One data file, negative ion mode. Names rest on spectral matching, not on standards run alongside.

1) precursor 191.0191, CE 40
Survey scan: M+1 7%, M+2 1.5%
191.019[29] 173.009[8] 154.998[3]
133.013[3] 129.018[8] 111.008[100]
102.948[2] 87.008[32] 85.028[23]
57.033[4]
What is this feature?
Citric acid, C6H8O7, [M-H]-, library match (level 2). SMILES O=C(O)CC(O)(CC(=O)O)C(=O)O. Belongs to Organic acids and derivatives / Carboxylic acids and derivatives. tR 1.7 min.
Peak formulas, by exact mass: 191.019 C6H7O7- precursor; 173.009 C6H5O6- loss of H2O; 129.018 C5H5O4- loss of CH2O3; 111.008 C5H3O3- loss of CH4O4; 87.008 C3H3O3-; 85.028 C4H5O2-; 57.033 C3H5O-

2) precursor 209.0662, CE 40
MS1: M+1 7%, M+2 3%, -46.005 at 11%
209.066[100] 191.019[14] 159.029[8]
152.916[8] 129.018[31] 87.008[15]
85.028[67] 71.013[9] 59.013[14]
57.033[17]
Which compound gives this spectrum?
Composition C7H13O7-; not identified further. (p = 1.00). tR 1.7 min.
Peak formulas, by exact mass: 209.066 C7H13O7- precursor; 159.029 C6H7O5- loss of CH6O2; 129.018 C5H5O4- loss of C2H8O3; 87.008 C3H3O3-; 85.028 C4H5O2-; 71.013 C3H3O2-; 59.013 C2H3O2-; 57.033 C3H5O-

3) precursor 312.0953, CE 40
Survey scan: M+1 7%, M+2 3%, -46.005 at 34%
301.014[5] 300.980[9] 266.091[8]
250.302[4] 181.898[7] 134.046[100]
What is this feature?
Composition C11H14N5O6-; not identified further. (p = 0.99). tR 2.6 min.
Peak formulas, by exact mass: 134.046 C5H4N5-

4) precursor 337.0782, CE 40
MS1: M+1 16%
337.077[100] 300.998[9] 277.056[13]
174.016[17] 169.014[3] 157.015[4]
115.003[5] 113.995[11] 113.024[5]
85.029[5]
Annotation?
Formula C12H18O11, ion [M-H]-. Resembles ascorbyl glucoside (O=C1OC(C(O)CO)C(O)=C1OC1OC(CO)C(O)C(O)C1O) but not peak for peak; possibly an isomer. (Lipids and lipid-like molecules > Fatty Acyls). tR 1.5 min.
Peak formulas, by exact mass: 337.077 C12H17O11- precursor; 277.056 C10H13O9- loss of C2H4O2; 174.016 C6H6O6-•; 115.003 C4H3O4-; 113.995 C4H2O4-•; 113.024 C5H5O3-; 85.029 C4H5O2-

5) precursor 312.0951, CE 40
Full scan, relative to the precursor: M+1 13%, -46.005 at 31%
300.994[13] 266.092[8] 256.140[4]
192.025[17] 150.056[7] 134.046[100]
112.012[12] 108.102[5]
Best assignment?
Composition C11H14N5O6-; not identified further. (p = 1.00). tR 2.3 min.
Peak formulas, by exact mass: 192.025 C4H6N3O6-; 150.056 C8H8NO2-; 134.046 C5H4N5-

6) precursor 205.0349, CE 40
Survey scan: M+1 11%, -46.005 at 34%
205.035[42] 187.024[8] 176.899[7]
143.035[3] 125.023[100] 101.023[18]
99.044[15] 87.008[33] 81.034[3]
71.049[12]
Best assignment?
Level 2: 2-methylcitrate | C7H10O7 | [M-H]- | CC(C(=O)O)C(O)(CC(=O)O)C(=O)O. Class: Organic acids and derivatives > Carboxylic acids and derivatives. tR 1.8 min.
Peak formulas, by exact mass: 205.035 C7H9O7- precursor; 187.024 C7H7O6- loss of H2O; 125.023 C6H5O3- loss of CH4O4; 101.023 C4H5O3-; 99.044 C5H7O2-; 87.008 C3H3O3-; 81.034 C5H5O-; 71.049 C4H7O-

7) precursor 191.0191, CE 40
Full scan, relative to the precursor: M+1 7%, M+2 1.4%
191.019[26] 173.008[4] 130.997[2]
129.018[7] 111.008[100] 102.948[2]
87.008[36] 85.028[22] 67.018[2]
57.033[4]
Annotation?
Citric acid, C6H8O7, [M-H]-, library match (level 2). SMILES O=C(O)CC(O)(CC(=O)O)C(=O)O. Class: Carboxylic acids and derivatives. tR 1.9 min.
Peak formulas, by exact mass: 191.019 C6H7O7- precursor; 173.008 C6H5O6- loss of H2O; 130.997 C4H3O5- (*C(O)(CC(=O)O)C(=O)O); 129.018 C5H5O4- loss of CH2O3; 111.008 C5H3O3- loss of CH4O4; 87.008 C3H3O3-; 85.028 C4H5O2-; 57.033 C3H5O-

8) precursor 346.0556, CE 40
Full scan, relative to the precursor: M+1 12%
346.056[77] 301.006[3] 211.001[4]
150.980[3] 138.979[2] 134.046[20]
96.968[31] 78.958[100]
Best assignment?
Level 2: adenosine 5'-monophosphate | C10H14N5O7P | [M-H]- | n1cnc2c(ncn2C2OC(COP(=O)(O)O)C(O)C2O)c1N Ambiguous: 3'-AMP (Nc1ncnc2c1ncn2C1OC(CO)C(OP(=O)(O)O)C1O) fits too. Class: Nucleosides, nucleotides, and analogues > Purine nucleotides. tR 1.6 min.
Peak formulas, by exact mass: 346.056 C10H13N5O7P- precursor; 211.001 C6H4N4O3P-; 138.979 C2H4O5P-; 134.046 C5H4N5-; 96.968 H2O4P-; 78.958 O3P-

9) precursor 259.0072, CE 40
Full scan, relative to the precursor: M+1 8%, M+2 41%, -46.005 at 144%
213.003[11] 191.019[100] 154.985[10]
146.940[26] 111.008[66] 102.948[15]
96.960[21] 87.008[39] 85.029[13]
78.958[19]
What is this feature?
Composition C7H8NaO9-; not identified further. Likely class: Carboxylic acids and derivatives. Another ion of the same compound would help confirm this. (p = 0.95). tR 2.0 min.
Peak formulas, by exact mass: 191.019 C6H7O7- loss of CHNaO2; 111.008 C5H3O3-; 87.008 C3H3O3-; 85.029 C4H5O2-

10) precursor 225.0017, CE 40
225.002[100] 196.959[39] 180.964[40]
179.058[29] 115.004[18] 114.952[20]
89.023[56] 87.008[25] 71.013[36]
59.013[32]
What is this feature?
Composition C7H6NaO7-; not identified further. Another ion of the same compound would help confirm this. (p = 0.98). tR 2.0 min.
Peak formulas, by exact mass: 225.002 C7H6NaO7- precursor; 115.004 C4H3O4-; 89.023 C3H5O3-; 87.008 C3H3O3-; 71.013 C3H3O2-; 59.013 C2H3O2-

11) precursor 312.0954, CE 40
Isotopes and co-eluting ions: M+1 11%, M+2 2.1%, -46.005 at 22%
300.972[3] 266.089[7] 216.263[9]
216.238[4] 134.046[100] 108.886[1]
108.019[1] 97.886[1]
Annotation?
Composition C11H14N5O6-; not identified further. (p = 0.97). tR 3.3 min.
Peak formulas, by exact mass: 134.046 C5H4N5-

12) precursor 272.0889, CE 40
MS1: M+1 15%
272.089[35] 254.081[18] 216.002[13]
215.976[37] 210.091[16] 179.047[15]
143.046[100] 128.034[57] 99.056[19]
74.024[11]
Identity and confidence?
Composition C10H14N3O6-; not identified further. Likely class: Carboxylic acids and derivatives. (p = 1.00). tR 1.7 min.
Peak formulas, by exact mass: 272.089 C10H14N3O6- precursor; 143.046 C5H7N2O3-; 128.034 C5H6NO3-; 99.056 C4H7N2O-; 74.024 C2H4NO2-

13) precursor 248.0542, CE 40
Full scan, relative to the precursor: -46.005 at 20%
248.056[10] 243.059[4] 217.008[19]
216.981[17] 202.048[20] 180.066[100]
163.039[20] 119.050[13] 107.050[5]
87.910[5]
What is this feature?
Composition C10H11NNaO5-; not identified further. Likely class: Carboxylic acids and derivatives. Another ion of the same compound would help confirm this. (p = 0.98). tR 2.6 min.
Peak formulas, by exact mass: 180.066 C9H10NO3- loss of CHNaO2; 163.039 C9H7O3- loss of CH4NNaO2; 119.050 C8H7O-; 107.050 C7H7O-

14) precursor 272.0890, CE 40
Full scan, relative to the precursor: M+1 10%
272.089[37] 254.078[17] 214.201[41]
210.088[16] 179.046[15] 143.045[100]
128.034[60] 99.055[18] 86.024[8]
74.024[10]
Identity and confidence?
Composition C10H14N3O6-; not identified further. Likely class: Carboxylic acids and derivatives. (p = 1.00). tR 1.9 min.
Peak formulas, by exact mass: 272.089 C10H14N3O6- precursor; 210.088 C9H12N3O3- loss of CH2O3; 179.046 C8H7N2O3- loss of C2H7NO3; 143.045 C5H7N2O3-; 128.034 C5H6NO3-; 99.055 C4H7N2O-; 86.024 C3H4NO2-; 74.024 C2H4NO2-

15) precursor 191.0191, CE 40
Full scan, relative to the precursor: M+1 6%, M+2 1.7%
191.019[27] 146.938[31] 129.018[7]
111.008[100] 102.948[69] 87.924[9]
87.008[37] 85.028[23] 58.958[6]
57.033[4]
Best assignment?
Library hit: Citric acid; C6H8O7; [M-H]-; O=C(O)CC(O)(CC(=O)O)C(=O)O. Belongs to Organic acids and derivatives > Carboxylic acids and derivatives. tR 2.8 min.
Peak formulas, by exact mass: 191.019 C6H7O7- precursor; 129.018 C5H5O4- loss of CH2O3; 111.008 C5H3O3- loss of CH4O4; 87.008 C3H3O3-; 85.028 C4H5O2-; 57.033 C3H5O-

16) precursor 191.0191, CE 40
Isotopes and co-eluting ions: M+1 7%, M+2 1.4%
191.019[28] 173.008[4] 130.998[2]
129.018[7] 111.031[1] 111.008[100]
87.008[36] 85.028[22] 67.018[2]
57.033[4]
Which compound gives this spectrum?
Neutral formula C6H8O7 ([M-H]-); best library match Citric acid, SMILES O=C(O)CC(O)(CC(=O)O)C(=O)O. Belongs to Organic acids and derivatives > Carboxylic acids and derivatives. tR 2.1 min.
Peak formulas, by exact mass: 191.019 C6H7O7- precursor; 173.008 C6H5O6- loss of H2O; 130.998 C4H3O5- (*C(O)(CC(=O)O)C(=O)O); 129.018 C5H5O4- loss of CH2O3; 111.008 C5H3O3- loss of CH4O4; 87.008 C3H3O3-; 85.028 C4H5O2-; 67.018 C4H3O-; 57.033 C3H5O-

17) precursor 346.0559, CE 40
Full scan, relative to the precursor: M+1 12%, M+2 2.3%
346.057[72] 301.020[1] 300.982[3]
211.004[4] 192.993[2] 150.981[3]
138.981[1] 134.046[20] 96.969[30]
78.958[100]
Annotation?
Putatively adenosine 5'-monophosphate (C10H14N5O7P, [M-H]-): Nc1ncnc2c1ncn2C1OC(COP(=O)(O)O)C(O)C1O The isomer 3'-AMP (Nc1ncnc2c1ncn2C1OC(CO)C(OP(=O)(O)O)C1O) fits about as well. Belongs to Nucleosides, nucleotides, and analogues > Purine nucleotides. tR 1.9 min.
Peak formulas, by exact mass: 346.057 C10H13N5O7P- precursor; 134.046 C5H4N5-; 96.969 H2O4P-; 78.958 O3P-

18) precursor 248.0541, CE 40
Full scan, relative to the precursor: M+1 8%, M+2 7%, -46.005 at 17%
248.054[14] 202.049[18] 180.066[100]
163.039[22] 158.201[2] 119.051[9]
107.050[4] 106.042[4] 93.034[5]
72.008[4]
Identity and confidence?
Composition C10H11NNaO5-; not identified further. Likely class: Carboxylic acids and derivatives. Another ion of the same compound would help confirm this. (p = 0.97). tR 2.7 min.
Peak formulas, by exact mass: 248.054 C10H11NNaO5- precursor; 180.066 C9H10NO3- loss of CHNaO2; 163.039 C9H7O3- loss of CH4NNaO2; 93.034 C6H5O-

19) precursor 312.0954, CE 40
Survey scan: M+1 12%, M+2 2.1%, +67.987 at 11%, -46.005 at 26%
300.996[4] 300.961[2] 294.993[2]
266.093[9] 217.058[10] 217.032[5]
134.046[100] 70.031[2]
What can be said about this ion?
Composition C11H14N5O6-; not identified further. (p = 0.98). tR 3.0 min.
Peak formulas, by exact mass: 217.058 C8H11NO6-•; 134.046 C5H4N5-

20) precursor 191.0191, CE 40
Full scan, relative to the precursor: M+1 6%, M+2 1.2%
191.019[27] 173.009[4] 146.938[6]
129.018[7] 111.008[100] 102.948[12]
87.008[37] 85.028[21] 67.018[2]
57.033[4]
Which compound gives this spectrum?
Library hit: Citric acid; C6H8O7; [M-H]-; O=C(O)CC(O)(CC(=O)O)C(=O)O. Compound class: Organic acids and derivatives > Carboxylic acids and derivatives. tR 2.4 min.
Peak formulas, by exact mass: 191.019 C6H7O7- precursor; 173.009 C6H5O6- loss of H2O; 129.018 C5H5O4- loss of CH2O3; 111.008 C5H3O3- loss of CH4O4; 87.008 C3H3O3-; 85.028 C4H5O2-; 57.033 C3H5O-

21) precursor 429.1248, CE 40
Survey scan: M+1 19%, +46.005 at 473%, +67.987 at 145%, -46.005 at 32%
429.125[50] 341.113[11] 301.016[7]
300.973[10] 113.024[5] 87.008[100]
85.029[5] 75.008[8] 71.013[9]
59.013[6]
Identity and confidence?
Composition C15H25O14-; not identified further. (p = 0.96). tR 1.6 min.
Peak formulas, by exact mass: 429.125 C15H25O14- precursor; 113.024 C5H5O3-; 87.008 C3H3O3-; 85.029 C4H5O2-; 75.008 C2H3O3-; 71.013 C3H3O2-; 59.013 C2H3O2-

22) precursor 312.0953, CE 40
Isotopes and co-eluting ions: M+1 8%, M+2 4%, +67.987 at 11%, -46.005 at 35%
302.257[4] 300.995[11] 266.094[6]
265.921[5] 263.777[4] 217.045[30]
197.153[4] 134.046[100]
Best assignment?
Composition C11H14N5O6-; not identified further. (p = 0.97). tR 2.8 min.
Peak formulas, by exact mass: 217.045 C7H9N2O6- loss of C4H5N3; 134.046 C5H4N5-

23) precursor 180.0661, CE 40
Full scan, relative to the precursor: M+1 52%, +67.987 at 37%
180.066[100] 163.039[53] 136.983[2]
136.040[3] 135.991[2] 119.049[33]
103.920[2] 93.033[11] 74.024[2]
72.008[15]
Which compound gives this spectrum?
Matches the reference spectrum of Tyrosine. Formula C9H11NO3, ion [M-H]-, structure NC(Cc1ccc(O)cc1)C(=O)O. Alternative with the same formula: 3-Hydroxyphenylalanine (NC(Cc1cccc(O)c1)C(=O)O). Compound class: Organic acids and derivatives / Carboxylic acids and derivatives. Possibly an in-source product of scan 18. tR 2.8 min.
Peak formulas, by exact mass: 180.066 C9H10NO3- precursor; 163.039 C9H7O3- loss of NH3; 119.049 C8H7O- loss of CH3NO2; 93.033 C6H5O- loss of C3H5NO2; 72.008 C2H2NO2-

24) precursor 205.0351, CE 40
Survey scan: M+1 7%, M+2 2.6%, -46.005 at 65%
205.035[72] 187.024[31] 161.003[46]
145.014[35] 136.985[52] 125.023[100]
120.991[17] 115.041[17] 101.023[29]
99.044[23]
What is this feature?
Composition C7H9O7-; not identified further. Likely class: Carboxylic acids and derivatives. (p = 0.99). tR 2.7 min.
Peak formulas, by exact mass: 205.035 C7H9O7- precursor; 187.024 C7H7O6- loss of H2O; 145.014 C5H5O5- loss of C2H4O2; 125.023 C6H5O3- loss of CH4O4; 101.023 C4H5O3-; 99.044 C5H7O2-

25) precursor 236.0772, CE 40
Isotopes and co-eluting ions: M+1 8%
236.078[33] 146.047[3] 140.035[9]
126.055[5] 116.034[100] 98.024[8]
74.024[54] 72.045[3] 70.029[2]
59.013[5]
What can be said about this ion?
C8H14NO7-; most likely C8H15NO7 as [M-H]-. No structure assigned. Likely class: Carboxylic acids and derivatives. (p = 0.99). tR 1.5 min.
Chance of each structure for C8H15NO7 [M-H]-: N-acetyl-glucosaminic acid, CC(=O)NC(C(=O)O)C(O)C(O)C(O)CO, p=37%; NC(C(=O)O)C1OC(CO)C(O)C(O)C1O, p=7%; O=C(O)CNC1OC(CO)C(O)C(O)C1O, p=7%; other, p=49%
Peak formulas, by exact mass: 236.078 C8H14NO7- precursor; 140.035 C6H6NO3- loss of C2H8O4; 126.055 C6H8NO2-; 116.034 C4H6NO3-; 98.024 C4H4NO2-; 74.024 C2H4NO2-; 59.013 C2H3O2-

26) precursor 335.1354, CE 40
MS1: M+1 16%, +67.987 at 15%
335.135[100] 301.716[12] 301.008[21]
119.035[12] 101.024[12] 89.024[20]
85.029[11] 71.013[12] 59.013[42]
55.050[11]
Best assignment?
C14H23O9-; most likely C14H24O9 as [M-H]-. No structure assigned. (p = 0.92). tR 2.4 min.
Peak formulas, by exact mass: 335.135 C14H23O9- precursor; 119.035 C4H7O4-; 101.024 C4H5O3-; 89.024 C3H5O3-; 85.029 C4H5O2-; 71.013 C3H3O2-; 59.013 C2H3O2-

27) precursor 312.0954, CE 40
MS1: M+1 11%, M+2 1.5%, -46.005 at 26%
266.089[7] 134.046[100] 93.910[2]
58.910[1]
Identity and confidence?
Composition C11H14N5O6-; not identified further. (p = 1.00). tR 3.2 min.
Peak formulas, by exact mass: 134.046 C5H4N5-

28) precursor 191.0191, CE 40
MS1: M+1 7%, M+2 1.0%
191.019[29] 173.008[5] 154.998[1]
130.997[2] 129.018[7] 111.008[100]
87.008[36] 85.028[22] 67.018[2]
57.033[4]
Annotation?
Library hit: Citric acid; C6H8O7; [M-H]-; O=C(O)CC(O)(CC(=O)O)C(=O)O. (Organic acids and derivatives / Carboxylic acids and derivatives). tR 1.5 min.
Peak formulas, by exact mass: 191.019 C6H7O7- precursor; 173.008 C6H5O6- loss of H2O; 130.997 C4H3O5- (*C(O)(CC(=O)O)C(=O)O); 129.018 C5H5O4- loss of CH2O3; 111.008 C5H3O3- loss of CH4O4; 87.008 C3H3O3-; 85.028 C4H5O2-; 67.018 C4H3O-; 57.033 C3H5O-

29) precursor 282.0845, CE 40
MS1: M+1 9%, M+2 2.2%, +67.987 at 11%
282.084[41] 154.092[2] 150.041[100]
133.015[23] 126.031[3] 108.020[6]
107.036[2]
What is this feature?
Neutral formula C10H13N5O5 ([M-H]-); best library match Guanosine, SMILES N=c1nc(O)c2ncn(C3OC(CO)C(O)C3O)c2[nH]1. Belongs to Purine nucleosides. tR 3.4 min.
Peak formulas, by exact mass: 282.084 C10H12N5O5- precursor; 150.041 C5H4N5O- (*n1cnc2c(O)nc(=N)[nH]c21); 108.020 C4H2N3O-; 107.036 C4H3N4-

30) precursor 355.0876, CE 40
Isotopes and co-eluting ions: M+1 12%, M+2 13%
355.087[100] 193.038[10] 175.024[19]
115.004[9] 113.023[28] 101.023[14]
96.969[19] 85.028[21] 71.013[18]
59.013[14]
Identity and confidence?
C12H19O12-; most likely C12H20O12 as [M-H]-. No structure assigned. (p = 0.96). tR 1.3 min.
Peak formulas, by exact mass: 355.087 C12H19O12- precursor; 175.024 C6H7O6-; 113.023 C5H5O3-; 101.023 C4H5O3-; 85.028 C4H5O2-; 71.013 C3H3O2-; 59.013 C2H3O2-

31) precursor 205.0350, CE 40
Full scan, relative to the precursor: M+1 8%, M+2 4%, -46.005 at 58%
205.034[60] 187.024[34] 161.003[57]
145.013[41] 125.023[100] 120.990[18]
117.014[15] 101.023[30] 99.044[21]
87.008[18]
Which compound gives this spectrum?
Composition C7H9O7-; not identified further. Likely class: Carboxylic acids and derivatives. (p = 0.99). tR 2.9 min.
Peak formulas, by exact mass: 205.034 C7H9O7- precursor; 187.024 C7H7O6- loss of H2O; 145.013 C5H5O5- loss of C2H4O2; 125.023 C6H5O3- loss of CH4O4; 101.023 C4H5O3-; 99.044 C5H7O2-; 87.008 C3H3O3-

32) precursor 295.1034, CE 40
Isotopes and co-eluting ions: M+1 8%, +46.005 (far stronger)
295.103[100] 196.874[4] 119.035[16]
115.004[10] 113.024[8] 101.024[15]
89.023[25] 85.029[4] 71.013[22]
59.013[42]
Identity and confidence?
C11H19O9-; most likely C11H20O9 as [M-H]-. No structure assigned. (p = 0.98). tR 1.7 min.
Peak formulas, by exact mass: 295.103 C11H19O9- precursor; 115.004 C4H3O4-; 113.024 C5H5O3-; 101.024 C4H5O3-; 89.023 C3H5O3-; 85.029 C4H5O2-; 71.013 C3H3O2-; 59.013 C2H3O2-

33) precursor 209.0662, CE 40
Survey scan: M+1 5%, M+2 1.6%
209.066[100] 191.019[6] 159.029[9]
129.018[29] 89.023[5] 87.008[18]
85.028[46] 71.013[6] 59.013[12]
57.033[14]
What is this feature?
C7H13O7-; most likely C7H14O7 as [M-H]-. No structure assigned. (p = 0.99). tR 1.5 min.
Chance of each structure for C7H14O7 [M-H]-: 2,4,5,6-tetrahydroxy-3-methoxyhexanoic acid, COC(C(O)C(=O)O)C(O)C(O)CO (in silico), p=12%; COC(CO)C(O)C(O)C(O)C(=O)O (in silico), p=3%; other, p=85%
Peak formulas, by exact mass: 209.066 C7H13O7- precursor; 159.029 C6H7O5- loss of CH6O2; 129.018 C5H5O4- loss of C2H8O3; 89.023 C3H5O3-; 87.008 C3H3O3-; 85.028 C4H5O2-; 71.013 C3H3O2-; 59.013 C2H3O2-; 57.033 C3H5O-

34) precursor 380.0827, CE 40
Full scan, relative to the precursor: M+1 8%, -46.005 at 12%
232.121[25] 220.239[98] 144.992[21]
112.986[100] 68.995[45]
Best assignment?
Composition C12H13F3N5O6-; not identified further. Another ion of the same compound would help confirm this. (p = 0.98). tR 3.4 min.
Peak formulas, by exact mass: 144.992 C5H2FO4-; 112.986 C2F3O2-; 68.995 CF3-

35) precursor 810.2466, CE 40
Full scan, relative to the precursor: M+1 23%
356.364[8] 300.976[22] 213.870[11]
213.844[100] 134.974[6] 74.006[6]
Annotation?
Unknown. tR 1.4 min.

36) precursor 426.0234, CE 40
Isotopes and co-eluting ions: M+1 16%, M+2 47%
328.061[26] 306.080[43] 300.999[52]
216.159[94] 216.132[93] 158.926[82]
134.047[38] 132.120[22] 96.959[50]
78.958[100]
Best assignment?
Unassigned. tR 2.1 min.

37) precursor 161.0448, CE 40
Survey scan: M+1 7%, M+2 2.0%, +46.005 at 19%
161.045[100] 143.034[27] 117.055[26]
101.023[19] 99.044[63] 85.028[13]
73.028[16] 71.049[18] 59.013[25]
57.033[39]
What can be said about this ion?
Composition C6H9O5-; not identified further. Likely class: Fatty Acyls. (p = 1.00). tR 2.4 min.
Peak formulas, by exact mass: 161.045 C6H9O5- precursor; 143.034 C6H7O4- loss of H2O; 117.055 C5H9O3- loss of CO2; 101.023 C4H5O3- loss of C2H4O2; 99.044 C5H7O2- loss of CH2O3; 85.028 C4H5O2- loss of C2H4O3; 73.028 C3H5O2- loss of C3H4O3; 71.049 C4H7O- loss of C2H2O4; 59.013 C2H3O2-; 57.033 C3H5O-

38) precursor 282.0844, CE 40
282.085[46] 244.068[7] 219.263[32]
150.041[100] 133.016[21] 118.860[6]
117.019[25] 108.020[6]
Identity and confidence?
Composition C10H12N5O5-; not identified further. Likely class: Purine nucleosides. (p = 1.00). tR 2.5 min.
Peak formulas, by exact mass: 282.085 C10H12N5O5- precursor; 150.041 C5H4N5O-; 108.020 C4H2N3O-

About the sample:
Species: Triticum aestivum
Acquired on: Thermo Q Exactive HF-X Orbitrap
Study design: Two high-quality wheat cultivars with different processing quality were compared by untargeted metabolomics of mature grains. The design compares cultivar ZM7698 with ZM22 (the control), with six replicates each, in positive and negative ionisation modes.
Strain: Zhoumai 22
Method: negative polarity, C18
Extract: 80% methanol
Material: grain
Sample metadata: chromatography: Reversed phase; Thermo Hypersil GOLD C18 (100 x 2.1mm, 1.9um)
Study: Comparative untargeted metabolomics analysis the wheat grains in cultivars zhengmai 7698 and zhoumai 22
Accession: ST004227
